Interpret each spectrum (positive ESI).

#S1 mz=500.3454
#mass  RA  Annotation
86.096  100  C5H12N+
132.100  4
157.135  30  C8H17N2O+
183.148  5  C10H19N2O+
185.131  38  C14H17+
199.180  9  C11H23N2O+
225.206  4
253.183  5
298.210  3
383.306  4
Call: Ion C24H46N5O6+, likely [M+H]+ of C24H45N5O6; structure open. Class: Polypeptides. It comes off at 18.3 min.

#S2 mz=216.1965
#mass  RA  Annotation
55.056  38  C4H7+
57.068  38
69.072  26
83.087  100  C6H11+
85.098  16
95.086  43  C7H11+
97.100  25  C7H13+
114.094  22
121.103  31
163.147  27  C12H19+ (loss of 2 H2O + NH3)
Call: Ion formula C12H26NO2+; adduct and structure open. It comes off at 18.3 min.

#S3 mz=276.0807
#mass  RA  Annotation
61.011  7
200.030  6
212.076  12
216.078  7
217.042  7  C11H9N2OS+ (loss of C2H5NO)
226.051  8
243.042  12
244.055  100  C12H10N3OS+ (loss of CH4O)
258.072  10
276.080  79  precursor
Call: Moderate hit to Collismycin A, COc1cc(-c2ccccn2)nc(C=NO)c1SC; C13H13N3O2S as [M+H]+. The formula is firmer than the structure. Belongs to Organoheterocyclic compounds > Pyridines and derivatives. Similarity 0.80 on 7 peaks. It comes off at 18.4 min.

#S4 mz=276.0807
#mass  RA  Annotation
159.096  3
168.064  4
210.064  4  C12H8N3O+ (loss of CH6OS)
212.081  7  C12H10N3O+ (loss of CH4OS)
215.048  9
230.038  5
243.044  16
244.056  100  C12H10N3OS+ (loss of CH4O)
258.069  12  C13H12N3OS+ (loss of H2O)
276.081  97  precursor
Call: C13H13N3O2S, [M+H]+: Collismycin A or an isomer (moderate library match). COc1cc(-c2ccccn2)nc(C=NO)c1SC. Class: Pyridines and derivatives. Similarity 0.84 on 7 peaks. It comes off at 18.4 min.

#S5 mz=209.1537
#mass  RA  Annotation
55.055  44  C4H7+
69.072  54
81.071  75  C6H9+
83.050  44  C5H7O+
83.088  22
93.066  54
107.085  100  C8H11+
109.067  31
121.101  23  C9H13+ (loss of C4H8O2)
191.147  40
Call: Ion formula C13H21O2+; adduct and structure open. It comes off at 18.4 min.
Possible structures for C13H20O2 [M+H]+ (probability): CC(=O)C=CC12OC1(C)CCCC2(C)C, p=0.32; none of these, p=0.68

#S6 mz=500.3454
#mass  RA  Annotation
86.096  100  C5H12N+
157.132  47  C8H17N2O+
169.130  4
185.127  13  C9H17N2O2+
199.177  4
203.135  19
227.168  12
270.217  5  C14H28N3O2+
365.306  4
Call: Ion C24H46N5O6+, likely [M+H]+ of C24H45N5O6; structure open. Class: Polypeptides. It comes off at 18.5 min.

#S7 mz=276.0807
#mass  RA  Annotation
192.067  4
200.074  5
210.071  7
229.023  6
230.090  3
242.036  8  C12H8N3OS+ (loss of CH6O)
243.051  4
244.052  100  C12H10N3OS+ (loss of CH4O)
258.067  16  C13H12N3OS+ (loss of H2O)
276.082  72  precursor
Call: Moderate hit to Collismycin A, COc1cc(-c2ccccn2)nc(C=NO)c1SC; C13H13N3O2S as [M+H]+. The formula is firmer than the structure. Belongs to Organoheterocyclic compounds / Pyridines and derivatives. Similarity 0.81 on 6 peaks. It comes off at 18.6 min.

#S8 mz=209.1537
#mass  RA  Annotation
67.053  34  C5H7+
69.070  100  C5H9+
93.067  32
97.028  31  C5H5O2+
108.003  23
109.098  33
111.082  41
135.118  34  C10H15+ (loss of C3H6O2)
145.100  27  C11H13+ (loss of C2H8O2)
163.111  23  C11H15O+ (loss of C2H6O)
Call: Ion formula C13H21O2+; adduct and structure open. It comes off at 18.8 min.

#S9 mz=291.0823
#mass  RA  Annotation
170.085  13
188.037  7  C7H10NO3S+
201.056  13
215.024  6
216.036  63
231.058  100  C12H11N2OS+ (loss of C2H4O2)
244.049  8
245.056  5
259.052  8  C13H11N2O2S+ (loss of CH4O)
291.083  5
Call: Ion C14H15N2O3S+, likely [M+H]+ of C14H14N2O3S; structure open. It comes off at 18.9 min.

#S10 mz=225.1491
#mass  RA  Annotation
55.051  48
79.053  47  C6H7+
81.070  81  C6H9+
83.088  63
93.070  89  C7H9+
95.084  76  C7H11+
107.082  62
111.043  100  C6H7O2+
133.065  68
135.081  79  C9H11O+ (loss of C4H10O2)
Call: Ion formula C13H21O3+; adduct and structure open. It comes off at 18.9 min.

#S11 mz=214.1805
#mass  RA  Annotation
53.039  30  C4H5+
67.054  47  C5H7+
69.068  13  C5H9+
79.059  20
81.069  15  C6H9+
95.086  100  C7H11+
99.081  11  C6H11O+
105.067  11
109.107  10
197.152  19  C12H21O2+ (loss of NH3)
Call: Ion formula C12H24NO2+; adduct and structure open. It comes off at 19.0 min.

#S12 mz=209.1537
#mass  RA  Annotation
55.055  73  C4H7+
69.069  29  C5H9+
81.068  87  C6H9+
91.053  14  C7H7+
93.070  100  C7H9+
95.084  20  C7H11+
107.085  47  C8H11+
109.095  22
123.115  24  C9H15+ (loss of C4H6O2)
135.083  24
Call: Ion formula C13H21O2+; adduct and structure open. It comes off at 19.1 min.

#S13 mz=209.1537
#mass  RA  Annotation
55.055  78  C4H7+
67.055  41  C5H7+
81.069  100  C6H9+
83.087  25  C6H11+
93.069  31  C7H9+
95.045  34
97.025  45
107.082  29
121.097  23
123.120  38
Call: Ion formula C13H21O2+; adduct and structure open. It comes off at 19.1 min.
Possible structures for C13H20O2 [M+H]+ (probability): CC(=O)C=CC12OC1(C)CCCC2(C)C, p=0.32; none of these, p=0.68

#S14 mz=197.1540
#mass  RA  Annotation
55.053  66  C4H7+
69.074  68
71.047  24
81.070  36  C6H9+
83.083  49
85.064  42  C5H9O+
95.085  100  C7H11+
119.086  26  C9H11+ (loss of C3H10O2)
137.126  39
161.132  21  C12H17+ (loss of 2 H2O)
Call: Ion formula C12H21O2+; adduct and structure open. It comes off at 19.1 min.

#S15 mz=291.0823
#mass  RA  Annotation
142.064  10  C10H8N+
155.056  6
167.058  4
202.165  5
215.021  9
216.035  100
231.060  61  C12H11N2OS+ (loss of C2H4O2)
259.053  8  C13H11N2O2S+ (loss of CH4O)
Call: Ion C14H15N2O3S+, likely [M+H]+ of C14H14N2O3S; structure open. It comes off at 19.1 min.

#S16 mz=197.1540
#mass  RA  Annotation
55.021  13
55.055  41  C4H7+
67.054  53  C5H7+
81.071  100  C6H9+
95.083  75  C7H11+
97.100  12  C7H13+
109.095  31
119.087  8
121.101  34  C9H13+ (loss of C3H8O2)
161.134  22
Call: Ion formula C12H21O2+; adduct and structure open. It comes off at 19.1 min.

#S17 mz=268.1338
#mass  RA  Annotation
91.052  10
103.051  13
103.093  11
121.064  65  C8H9O+
131.048  100  C9H7O+
Call: Ion formula C17H18NO2+; adduct and structure open. Class: Cinnamic acids and derivatives. It comes off at 19.3 min.

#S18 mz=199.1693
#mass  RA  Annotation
57.069  29  C4H9+
59.047  9
67.054  40  C5H7+
81.072  40
83.080  11
93.069  27  C7H9+
95.084  10  C7H11+
101.060  20  C5H9O2+ (loss of C7H14)
109.100  100  C8H13+ (loss of C4H10O2)
199.168  34  precursor
Call: Ion formula C12H23O2+; adduct and structure open. It comes off at 19.6 min.

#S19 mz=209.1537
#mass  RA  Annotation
55.056  22
57.070  54  C4H9+
67.053  22  C5H7+
69.069  100  C5H9+
83.047  16
93.068  33  C7H9+
95.048  13  C6H7O+
95.082  27
97.098  24
107.079  12
Call: Ion formula C13H21O2+; adduct and structure open. It comes off at 19.7 min.

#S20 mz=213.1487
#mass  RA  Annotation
55.054  35  C4H7+
57.035  21  C3H5O+
81.070  39  C6H9+
95.086  100  C7H11+
97.064  66  C6H9O+
105.033  18  C7H5O+
111.075  19
131.089  22
133.105  15
135.116  19  C10H15+ (loss of C2H6O3)
Call: Ion formula C12H21O3+; adduct and structure open. It comes off at 19.7 min.

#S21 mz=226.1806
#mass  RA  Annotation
55.053  35  C4H7+
81.071  100  C6H9+
83.078  22
97.065  60  C6H9O+
100.071  21
107.082  38
147.111  20
163.137  24
180.174  30  C12H22N+ (loss of CH2O2)
208.169  25  C13H22NO+ (loss of H2O)
Call: Ion formula C13H24NO2+; adduct and structure open. It comes off at 19.9 min.

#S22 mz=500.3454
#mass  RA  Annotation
86.095  100  C5H12N+
157.132  64
157.196  4  C11H25+
185.127  22  C9H17N2O2+
199.181  32  C11H23N2O+
211.147  5  C16H19+
225.199  11
227.177  9
282.084  7
Call: Ion C24H46N5O6+, likely [M+H]+ of C24H45N5O6; structure open. Class: Polypeptides. It comes off at 20.0 min.

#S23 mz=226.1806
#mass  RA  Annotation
55.052  26
81.070  34  C6H9+
83.085  100  C6H11+
86.060  28  C4H8NO+
93.068  78  C7H9+
95.084  53  C7H11+
110.095  26  C7H12N+
121.101  59  C9H13+
124.107  22
163.146  22
Call: Ion C13H24NO2+, likely [M+H]+ of C13H23NO2; structure open. It comes off at 20.1 min.

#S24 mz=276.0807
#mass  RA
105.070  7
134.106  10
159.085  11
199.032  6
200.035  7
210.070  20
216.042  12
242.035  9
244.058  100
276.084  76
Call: Unassigned. It comes off at 20.1 min.

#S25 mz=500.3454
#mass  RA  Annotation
86.097  100  C5H12N+
157.133  77  C8H17N2O+
185.128  62  C9H17N2O2+
199.180  16  C11H23N2O+
203.145  22
226.177  17
227.169  33
254.765  9
464.150  8
481.188  9
Call: Ion C24H46N5O6+, likely [M+H]+ of C24H45N5O6; structure open. Class: Polypeptides. It comes off at 20.2 min.

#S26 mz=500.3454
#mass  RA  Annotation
86.097  100  C5H12N+
121.057  32
157.128  41
170.069  14  C10H8N3+
185.126  49
199.170  15  C12H23O2+
203.144  10  C14H19O+
210.061  20  C7H8N5O3+
239.113  13  C10H15N4O3+
256.165  6  C12H22N3O3+
Call: Ion C24H46N5O6+, likely [M+H]+ of C24H45N5O6; structure open. Class: Polypeptides. It comes off at 20.2 min.

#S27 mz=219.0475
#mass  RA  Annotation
77.039  100  C6H5+ phenyl
140.999  13  C6H5O2S+ (*S(=O)(=O)c1ccccc1)
141.963  4
219.047  14  precursor
Call: Diphenylsulfone, O=S(=O)(c1ccccc1)c1ccccc1; C12H10O2S, [M+H]+. No standard was run. It comes off at 20.6 min.
Possible structures for C12H10O2S [M+H]+ (probability): Diphenylsulfone, O=S(=O)(c1ccccc1)c1ccccc1, p=0.96; none of these, p=0.04

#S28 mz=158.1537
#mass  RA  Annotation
57.068  27  C4H9+
77.040  65
100.017  8
102.091  100  C5H12NO+ (loss of C4H8)
158.152  68  precursor
Call: Ion C9H20NO+, likely [M+H]+ of C9H19NO; structure open. It comes off at 20.7 min.
Possible structures for C9H19NO [M+H]+ (probability): N,N-dibutylformamide, CCCCN(C=O)CCCC, p=0.29; N-tert-butyl-2,2-dimethylpropanamide, CC(C)(C)NC(=O)C(C)(C)C, p=0.05; none of these, p=0.66

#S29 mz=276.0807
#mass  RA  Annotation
159.073  6
203.063  8
210.066  16  C12H8N3O+ (loss of CH6OS)
212.025  6
214.038  7
215.048  6
216.040  6
243.998  15
244.053  100  C12H10N3OS+ (loss of CH4O)
276.084  41
Call: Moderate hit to Collismycin A, COc1cc(-c2ccccn2)nc(C=NO)c1SC; C13H13N3O2S as [M+H]+. The formula is firmer than the structure. Class: Organoheterocyclic compounds / Pyridines and derivatives. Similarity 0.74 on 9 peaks. It comes off at 20.8 min.

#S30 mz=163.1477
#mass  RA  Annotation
55.053  13  C4H7+
69.069  10  C5H9+ (loss of C7H10)
81.067  60
93.068  100  C7H9+ (loss of C5H10)
95.085  58  C7H11+ (loss of C5H8)
107.086  34  C8H11+ (loss of C4H8)
109.097  15
121.102  26  C9H13+ (loss of C3H6)
135.120  14
163.148  72  precursor
Call: Ion formula C12H19+; adduct and structure open. It comes off at 20.9 min.

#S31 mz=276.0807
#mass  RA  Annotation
173.063  5
205.042  4
214.056  8
216.038  12
217.042  10  C11H9N2OS+ (loss of C2H5NO)
228.021  8
231.053  12
244.051  67  C12H10N3OS+ (loss of CH4O)
258.074  8
276.083  100  precursor
Call: Tentative: Collismycin A (C13H13N3O2S, [M+H]+), COc1cc(-c2ccccn2)nc(C=NO)c1SC, or a close isomer. Compound class: Pyridines and derivatives. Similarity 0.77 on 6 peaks. It comes off at 20.9 min.

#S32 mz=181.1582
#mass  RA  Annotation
79.057  24
81.069  35  C6H9+
93.070  100  C7H9+ (loss of C5H12O)
95.084  61  C7H11+ (loss of C5H10O)
107.084  48  C8H11+ (loss of C4H10O)
121.099  29
143.992  8
149.985  69
163.145  70
Call: Ion formula C12H21O+; adduct and structure open. It comes off at 20.9 min.

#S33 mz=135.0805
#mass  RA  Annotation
77.039  38  C6H5+ (loss of C3H6O)
79.053  70  C6H7+ (loss of C3H4O)
107.086  100  C8H11+ (loss of CO)
135.079  6  precursor
Call: Ion C9H11O+, likely [M+H]+ of C9H10O; structure open. It comes off at 20.9 min.
Possible structures for C9H10O [M+H]+ (probability): 2,4-Dimethylbenzaldehyde, Cc1ccc(C=O)c(C)c1, p=0.38; 4-Ethylbenzaldehyde, CCc1ccc(C=O)cc1, p=0.14; 1,4,5,6-tetrahydroinden-2-one, O=C1C=C2CCCC=C2C1, p=0.08; none of these, p=0.40

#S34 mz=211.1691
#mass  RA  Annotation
55.054  65  C4H7+
57.034  63  C3H5O+
67.054  43  C5H7+
93.069  52  C7H9+
95.084  100  C7H11+
97.102  49  C7H13+
109.101  70  C8H13+
135.115  60  C10H15+ (loss of C3H8O2)
175.144  38
193.155  51
Call: Ion formula C13H23O2+; adduct and structure open. It comes off at 21.0 min.

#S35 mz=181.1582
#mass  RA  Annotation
69.067  15
81.071  61  C6H9+
83.090  18
93.069  18  C7H9+ (loss of C5H12O)
95.084  51  C7H11+ (loss of C5H10O)
99.061  5
107.084  68  C8H11+ (loss of C4H10O)
121.099  23  C9H13+ (loss of C3H8O)
140.947  23
163.146  100  C12H19+ (loss of H2O)
Call: Ion formula C12H21O+; adduct and structure open. It comes off at 21.1 min.

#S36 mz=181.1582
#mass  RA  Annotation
55.054  18  C4H7+
69.070  31  C5H9+
81.071  19  C6H9+
83.082  25
93.068  51  C7H9+ (loss of C5H12O)
95.087  34  C7H11+ (loss of C5H10O)
97.103  10  C7H13+ (loss of C5H8O)
107.085  100  C8H11+ (loss of C4H10O)
121.098  32
163.148  86  C12H19+ (loss of H2O)
Call: Ion formula C12H21O+; adduct and structure open. It comes off at 21.1 min.

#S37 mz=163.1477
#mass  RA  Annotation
55.052  17  C4H7+
79.054  56  C6H7+ (loss of C6H12)
81.071  70  C6H9+ (loss of C6H10)
83.087  31
91.054  20  C7H7+ (loss of C5H12)
93.070  40  C7H9+ (loss of C5H10)
95.083  30
107.085  56  C8H11+ (loss of C4H8)
121.099  49  C9H13+ (loss of C3H6)
163.146  100  precursor
Call: Ion formula C12H19+; adduct and structure open. It comes off at 21.2 min.

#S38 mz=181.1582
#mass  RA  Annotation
55.055  22  C4H7+
81.069  35  C6H9+
83.082  6
93.071  32  C7H9+ (loss of C5H12O)
95.084  16  C7H11+ (loss of C5H10O)
107.085  29  C8H11+ (loss of C4H10O)
109.097  10
121.097  10
163.098  8
163.149  100  C12H19+ (loss of H2O)
Call: Ion formula C12H21O+; adduct and structure open. It comes off at 21.3 min.

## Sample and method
Organism: Nocardia sp.
MS platform: 6530A Q-TOF LC/MS
Strain: CC227C
Latitude and longitude as deposited: 26.59 N, 102.03 W
Data set: Mexican Actinobacterial Isolates
Repository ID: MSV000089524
